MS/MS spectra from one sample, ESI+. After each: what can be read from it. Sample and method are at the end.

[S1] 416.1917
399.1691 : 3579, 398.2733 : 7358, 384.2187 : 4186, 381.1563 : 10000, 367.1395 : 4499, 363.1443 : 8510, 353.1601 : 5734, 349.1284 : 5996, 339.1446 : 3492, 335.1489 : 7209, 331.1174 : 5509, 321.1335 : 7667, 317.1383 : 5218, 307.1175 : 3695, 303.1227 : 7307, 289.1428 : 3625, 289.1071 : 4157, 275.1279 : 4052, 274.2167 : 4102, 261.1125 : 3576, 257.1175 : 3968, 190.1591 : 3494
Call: Composition C19H30NO9+; not identified further. Elutes at 5.4 min.
Annotated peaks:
190.1591: C13H20N+
257.1175: C16H17O3+
275.1279: C16H19O4+
289.1071: C16H17O5+
289.1428: C17H21O4+
303.1227: C17H19O5+
307.1175: C16H19O6+
317.1383: C18H21O5+ (loss of CH9NO4)
321.1335: C17H21O6+ (loss of C2H9NO3)
331.1174: C18H19O6+ (loss of CH11NO3)
335.1489: C18H23O6+ (loss of CH7NO3)
339.1446: C17H23O7+ (loss of C2H7NO2)
349.1284: C18H21O7+ (loss of CH9NO2)
353.1601: C18H25O7+ (loss of CH5NO2)
363.1443: C19H23O7+ (loss of 2 H2O + NH3)
367.1395: C18H23O8+ (loss of CH7NO)
381.1563: C19H25O8+ (loss of H2O + NH3)

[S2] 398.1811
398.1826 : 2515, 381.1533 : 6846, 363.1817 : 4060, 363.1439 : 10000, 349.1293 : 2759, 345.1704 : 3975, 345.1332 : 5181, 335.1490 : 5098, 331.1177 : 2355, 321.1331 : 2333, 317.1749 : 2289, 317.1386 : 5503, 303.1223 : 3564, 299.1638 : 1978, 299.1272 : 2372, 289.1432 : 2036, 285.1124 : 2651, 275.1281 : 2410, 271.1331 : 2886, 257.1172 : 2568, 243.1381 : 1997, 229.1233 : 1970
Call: Ion C19H28NO8+, likely [M+NH4]+ of C19H24O8; structure open. Elutes at 5.5 min.
Annotated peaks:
229.1233: C15H17O2+
243.1381: C16H19O2+
257.1172: C16H17O3+
271.1331: C17H19O3+
275.1281: C16H19O4+
285.1124: C17H17O4+
289.1432: C17H21O4+
299.1272: C18H19O4+ (loss of CH9NO4)
303.1223: C17H19O5+ (loss of C2H9NO3)
317.1386: C18H21O5+ (loss of CH7NO3)
321.1331: C17H21O6+ (loss of C2H7NO2)
331.1177: C18H19O6+ (loss of CH9NO2)
335.1490: C18H23O6+ (loss of CH5NO2)
345.1332: C19H21O6+ (loss of 2 H2O + NH3)
349.1293: C18H21O7+ (loss of CH7NO)
363.1439: C19H23O7+ (loss of H2O + NH3)
381.1533: C19H25O8+ (loss of NH3)
398.1826: precursor

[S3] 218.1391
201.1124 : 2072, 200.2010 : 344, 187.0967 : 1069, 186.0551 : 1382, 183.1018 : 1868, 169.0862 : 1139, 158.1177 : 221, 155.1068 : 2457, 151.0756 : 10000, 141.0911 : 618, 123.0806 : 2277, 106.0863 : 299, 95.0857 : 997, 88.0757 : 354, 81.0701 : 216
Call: Ion C10H20NO4+, likely [M+NH4]+ of C10H16O4; structure open. Elutes at 5.4 min.
Possible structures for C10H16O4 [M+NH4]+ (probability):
8% methyl 5-(5-oxooxolan-2-yl)pentanoate, COC(=O)CCCCC1CCC(=O)O1
7% methyl 4-[(3R,5R)-5-methyl-2-oxooxolan-3-yl]butanoate, COC(=O)CCCC1CC(C)OC1=O
6% methyl 3-(2,2-dimethyl-5-oxooxolan-3-yl)propanoate, COC(=O)CCC1CC(=O)OC1(C)C
79% other
Annotated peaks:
95.0857: C7H11+
123.0806: C8H11O+ (loss of C2H9NO3)
141.0911: C8H13O2+ (loss of C2H7NO2)
151.0756: C9H11O2+ (loss of CH9NO2)
155.1068: C9H15O2+ (loss of CH5NO2)
169.0862: C9H13O3+ (loss of CH7NO)
183.1018: C10H15O3+ (loss of H2O + NH3)
187.0967: C9H15O4+ (loss of CH5N)
201.1124: C10H17O4+ (loss of NH3)

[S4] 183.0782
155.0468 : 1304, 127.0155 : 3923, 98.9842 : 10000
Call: [M+H]+ of C6H15O4P: Triethyl phosphate, CCOP(=O)(OCC)OCC. Elutes at 5.4 min.
Possible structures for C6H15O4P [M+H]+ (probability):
98% Triethyl phosphate, CCOP(=O)(OCC)OCC
2% other
Annotated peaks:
98.9842: H4O4P+ (loss of C6H12)
127.0155: C2H8O4P+ (loss of C4H8)
155.0468: C4H12O4P+ (loss of C2H4)

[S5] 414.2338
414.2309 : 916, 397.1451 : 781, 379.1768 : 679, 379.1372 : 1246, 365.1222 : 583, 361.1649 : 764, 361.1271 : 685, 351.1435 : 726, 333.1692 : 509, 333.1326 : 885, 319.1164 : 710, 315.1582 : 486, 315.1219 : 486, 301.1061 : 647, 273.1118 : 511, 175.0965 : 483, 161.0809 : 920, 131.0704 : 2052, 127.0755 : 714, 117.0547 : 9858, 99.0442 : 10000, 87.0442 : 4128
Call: Ion C17H36NO10+, likely [M+NH4]+ of C17H32O10; structure open. Likely class: Carboxylic acids and derivatives. Elutes at 5.4 min.
Possible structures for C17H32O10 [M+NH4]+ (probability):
22% COC(=O)CCOCCOCCOCCOCCOCCOCCC(=O)O
10% COC(=O)CCOCCOCCOCCOCCOCCOCC(=O)OC
68% other
Annotated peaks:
87.0442: C4H7O2+
99.0442: C5H7O2+
117.0547: C5H9O3+
127.0755: C7H11O2+
131.0704: C6H11O3+
161.0809: C7H13O4+
175.0965: C8H15O4+
414.2309: precursor

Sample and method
Study organism: Coral reef
This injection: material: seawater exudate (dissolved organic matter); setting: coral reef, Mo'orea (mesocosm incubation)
Project: IIN - Coral Reef Metabolites Moorea
